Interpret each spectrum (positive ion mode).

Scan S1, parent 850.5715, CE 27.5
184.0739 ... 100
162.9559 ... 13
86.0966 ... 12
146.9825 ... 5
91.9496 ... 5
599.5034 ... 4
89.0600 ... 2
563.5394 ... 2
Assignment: [M+K]+ of PC 38:3, C46H86NO8P. Another ion of the same compound would help confirm this. Observed at 12.1 min.
Peak assignments: 162.9559 C2H5KO4P+; 86.0966 C5H12N+

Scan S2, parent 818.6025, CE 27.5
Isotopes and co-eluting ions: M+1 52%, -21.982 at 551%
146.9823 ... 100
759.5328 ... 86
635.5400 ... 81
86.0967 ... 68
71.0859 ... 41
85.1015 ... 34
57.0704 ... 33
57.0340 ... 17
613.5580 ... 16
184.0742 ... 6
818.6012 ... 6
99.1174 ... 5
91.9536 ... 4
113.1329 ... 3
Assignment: Likely formula C46H86NO7P ([M+Na]+, ion C46H86NNaO7P+). Observed at 12.4 min.
Peak assignments: 818.6012 C46H86NNaO7P+ (precursor); 759.5328 C43H77NaO7P+ loss of C3H9N; 146.9823 C2H5NaO4P+; 99.1174 C7H15+; 86.0967 C5H12N+; 85.1015 C6H13+; 71.0859 C5H11+; 57.0704 C4H9+; 57.0340 C3H5O+

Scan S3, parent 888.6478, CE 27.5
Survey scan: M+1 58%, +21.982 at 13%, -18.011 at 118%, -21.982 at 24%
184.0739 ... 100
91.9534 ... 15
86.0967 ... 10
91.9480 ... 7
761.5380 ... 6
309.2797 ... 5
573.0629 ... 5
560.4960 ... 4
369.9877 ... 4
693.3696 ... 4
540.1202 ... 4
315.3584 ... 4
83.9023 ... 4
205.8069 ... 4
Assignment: phosphatidylcholine; PC 44:7; C52H90NO8P; [M+H]+. Observed at 12.5 min.
Peak assignments: 309.2797 C20H37O2+; 184.0739 C5H15NO4P+; 86.0967 C5H12N+

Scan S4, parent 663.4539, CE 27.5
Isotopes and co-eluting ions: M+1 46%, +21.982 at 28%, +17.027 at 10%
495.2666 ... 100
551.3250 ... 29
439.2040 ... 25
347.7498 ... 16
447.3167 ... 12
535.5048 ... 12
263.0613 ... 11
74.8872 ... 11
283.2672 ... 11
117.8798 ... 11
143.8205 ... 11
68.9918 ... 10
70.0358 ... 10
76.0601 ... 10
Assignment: Ion formula C42H64O4P+; adduct and structure open. Observed at 12.6 min.
Peak assignments: 495.2666 C30H40O4P+; 439.2040 C26H32O4P+
Structure candidates for C42H63O4P [M+H]+, most likely first: Tris(2,4-di-tert-butylphenyl)phosphate, CC(C)(C)c1ccc(OP(=O)(Oc2ccc(C(C)(C)C)cc2C(C)(C)C)Oc2ccc(C(C)(C)C)cc2C(C)(C)C)c(C(C)(C)C)c1, p=0.30; tris(2,5-ditert-butylphenyl) phosphate, CC(C)(C)c1ccc(C(C)(C)C)c(OP(=O)(Oc2cc(C(C)(C)C)ccc2C(C)(C)C)Oc2cc(C(C)(C)C)ccc2C(C)(C)C)c1, p=0.03; something else, p=0.67

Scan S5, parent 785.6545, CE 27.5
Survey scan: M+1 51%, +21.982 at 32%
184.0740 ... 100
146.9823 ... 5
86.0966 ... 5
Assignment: [M+H]+ of SM 40:2;O2, C45H89N2O6P. Observed at 12.6 min.
Peak assignments: 184.0740 C5H15NO4P+; 86.0966 C5H12N+

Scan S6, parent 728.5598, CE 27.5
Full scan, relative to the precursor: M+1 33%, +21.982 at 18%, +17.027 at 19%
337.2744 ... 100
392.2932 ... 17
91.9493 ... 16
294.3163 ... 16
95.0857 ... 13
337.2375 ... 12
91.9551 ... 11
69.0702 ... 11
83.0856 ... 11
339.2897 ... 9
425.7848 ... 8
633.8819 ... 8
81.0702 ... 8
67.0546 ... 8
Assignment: Likely formula C41H78NO7P ([M+H]+, ion C41H79NO7P+). Observed at 12.7 min.
Peak assignments: 339.2897 C21H39O3+; 337.2744 C21H37O3+; 337.2375 C20H33O4+; 294.3163 C20H40N+; 95.0857 C7H11+; 83.0856 C6H11+; 81.0702 C6H9+; 69.0702 C5H9+; 67.0546 C5H7+

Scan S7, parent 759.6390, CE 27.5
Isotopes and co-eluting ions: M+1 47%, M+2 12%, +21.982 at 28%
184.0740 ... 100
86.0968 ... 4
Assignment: Likely formula C43H87N2O6P ([M+H]+, ion C43H88N2O6P+). Observed at 12.7 min.
Peak assignments: 184.0740 C5H15NO4P+

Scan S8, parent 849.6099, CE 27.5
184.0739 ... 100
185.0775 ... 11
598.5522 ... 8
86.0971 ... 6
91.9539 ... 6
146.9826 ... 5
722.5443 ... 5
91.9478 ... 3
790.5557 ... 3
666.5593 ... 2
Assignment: Ion formula C46H87N2NaO8P+; adduct and structure open. Another ion of the same compound would help confirm this. Observed at 12.8 min.
Peak assignments: 146.9826 C2H5NaO4P+; 86.0971 C5H12N+

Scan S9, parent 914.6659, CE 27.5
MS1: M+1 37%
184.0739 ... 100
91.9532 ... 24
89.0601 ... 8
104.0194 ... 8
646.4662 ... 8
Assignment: [M+H]+ of PC 46:8, C54H92NO8P (rule-based lipid annotation). Observed at 12.8 min.
Peak assignments: 184.0739 C5H15NO4P+

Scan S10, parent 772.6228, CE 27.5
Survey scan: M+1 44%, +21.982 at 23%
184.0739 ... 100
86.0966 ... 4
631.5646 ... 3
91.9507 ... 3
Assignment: [M+H]+ of PC O-36:2, C44H86NO7P. Observed at 13.3 min.
Peak assignments: 184.0739 C5H15NO4P+

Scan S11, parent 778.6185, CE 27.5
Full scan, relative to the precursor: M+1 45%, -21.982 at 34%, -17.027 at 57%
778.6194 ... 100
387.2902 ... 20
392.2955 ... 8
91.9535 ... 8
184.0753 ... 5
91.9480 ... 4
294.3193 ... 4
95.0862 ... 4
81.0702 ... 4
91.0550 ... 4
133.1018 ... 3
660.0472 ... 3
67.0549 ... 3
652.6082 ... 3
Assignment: [M+Na]+ of HexCer 38:1;O2, C44H85NO8. Another ion of the same compound would help confirm this. Observed at 13.3 min.
Peak assignments: 778.6194 C44H85NNaO8+ (precursor); 133.1018 C10H13+; 95.0862 C7H11+; 91.0550 C7H7+; 81.0702 C6H9+; 67.0549 C5H7+

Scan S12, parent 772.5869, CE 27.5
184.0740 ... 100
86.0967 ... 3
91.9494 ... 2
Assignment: Tentative composition C43H83NO8P+. Observed at 13.3 min.
Peak assignments: 184.0740 C5H15NO4P+

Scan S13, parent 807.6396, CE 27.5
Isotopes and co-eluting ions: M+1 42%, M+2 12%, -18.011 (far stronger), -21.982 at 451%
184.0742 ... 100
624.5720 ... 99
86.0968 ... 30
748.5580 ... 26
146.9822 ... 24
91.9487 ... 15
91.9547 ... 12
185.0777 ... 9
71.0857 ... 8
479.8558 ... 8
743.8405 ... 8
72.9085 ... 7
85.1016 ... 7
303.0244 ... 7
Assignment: Ion formula C45H89N2NaO6P+; adduct and structure open. Observed at 13.6 min.
Peak assignments: 146.9822 C2H5NaO4P+; 86.0968 C5H12N+; 85.1016 C6H13+; 71.0857 C5H11+

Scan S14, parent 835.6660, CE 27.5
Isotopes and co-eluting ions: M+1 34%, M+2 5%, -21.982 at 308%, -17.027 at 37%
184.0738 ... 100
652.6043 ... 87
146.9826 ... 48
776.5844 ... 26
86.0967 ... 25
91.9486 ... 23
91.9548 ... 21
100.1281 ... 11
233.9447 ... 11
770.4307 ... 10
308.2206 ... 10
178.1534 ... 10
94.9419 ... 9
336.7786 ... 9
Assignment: Ion formula C47H93N2NaO6P+; adduct and structure open. Observed at 13.8 min.
Peak assignments: 308.2206 C16H31NNaO3+; 146.9826 C2H5NaO4P+; 86.0967 C5H12N+

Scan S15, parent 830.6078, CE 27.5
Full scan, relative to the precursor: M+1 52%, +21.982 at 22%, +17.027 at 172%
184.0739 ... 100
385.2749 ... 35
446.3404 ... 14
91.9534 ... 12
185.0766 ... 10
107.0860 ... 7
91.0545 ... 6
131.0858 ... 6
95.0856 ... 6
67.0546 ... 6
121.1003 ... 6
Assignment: Ion formula C49H85NO7P+; adduct and structure open. Observed at 14.1 min.
Peak assignments: 184.0739 C5H15NO4P+; 131.0858 C10H11+; 107.0860 C8H11+; 95.0856 C7H11+; 91.0545 C7H7+; 67.0546 C5H7+

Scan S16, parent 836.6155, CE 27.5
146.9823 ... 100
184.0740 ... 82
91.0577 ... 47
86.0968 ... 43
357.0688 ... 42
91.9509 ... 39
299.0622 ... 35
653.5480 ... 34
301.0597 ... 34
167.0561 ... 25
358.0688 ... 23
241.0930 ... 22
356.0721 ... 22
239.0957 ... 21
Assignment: [M+Na]+ of PC 38:2, C46H88NO8P. Another ion of the same compound would help confirm this. Observed at 14.2 min.
Peak assignments: 146.9823 C2H5NaO4P+; 86.0968 C5H12N+

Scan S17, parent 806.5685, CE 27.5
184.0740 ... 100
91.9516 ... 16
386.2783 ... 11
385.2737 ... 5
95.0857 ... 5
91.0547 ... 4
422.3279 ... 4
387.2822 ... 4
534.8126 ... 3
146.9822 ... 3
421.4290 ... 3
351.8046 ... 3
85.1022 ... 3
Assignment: [M+H]+ of PC 38:6, C46H80NO8P. Observed at 14.3 min.
Peak assignments: 184.0740 C5H15NO4P+; 95.0857 C7H11+; 91.0547 C7H7+

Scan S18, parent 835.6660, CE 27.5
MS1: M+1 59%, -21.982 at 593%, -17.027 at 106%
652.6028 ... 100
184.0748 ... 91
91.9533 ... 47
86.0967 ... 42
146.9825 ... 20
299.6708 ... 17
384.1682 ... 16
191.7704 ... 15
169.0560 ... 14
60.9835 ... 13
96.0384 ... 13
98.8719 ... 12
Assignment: Ion formula C47H93N2NaO6P+; adduct and structure open. Observed at 14.6 min.
Peak assignments: 146.9825 C2H5NaO4P+; 86.0967 C5H12N+

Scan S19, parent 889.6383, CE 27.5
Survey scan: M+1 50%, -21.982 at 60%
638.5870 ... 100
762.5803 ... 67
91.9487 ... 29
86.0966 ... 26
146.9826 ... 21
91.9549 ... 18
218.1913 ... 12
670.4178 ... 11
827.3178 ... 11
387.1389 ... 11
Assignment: No confident match or formula. Observed at 14.6 min.

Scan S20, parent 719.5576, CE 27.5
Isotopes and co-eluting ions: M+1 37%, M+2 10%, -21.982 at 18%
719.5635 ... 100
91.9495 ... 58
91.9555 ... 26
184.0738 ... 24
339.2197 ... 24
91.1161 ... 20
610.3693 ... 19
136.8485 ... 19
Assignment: Not annotated. Observed at 14.6 min.

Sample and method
Organism: Mus musculus
Instrument: Thermo Q Exactive Orbitrap
Medium: control diet
Material: blood plasma
Treatment: vehicle
Sample: sample source: Plasma; diet: ctrl; chromatography: Reversed phase; Thermo Acclaim C30 (150 x 2.1mm,3um)
Title: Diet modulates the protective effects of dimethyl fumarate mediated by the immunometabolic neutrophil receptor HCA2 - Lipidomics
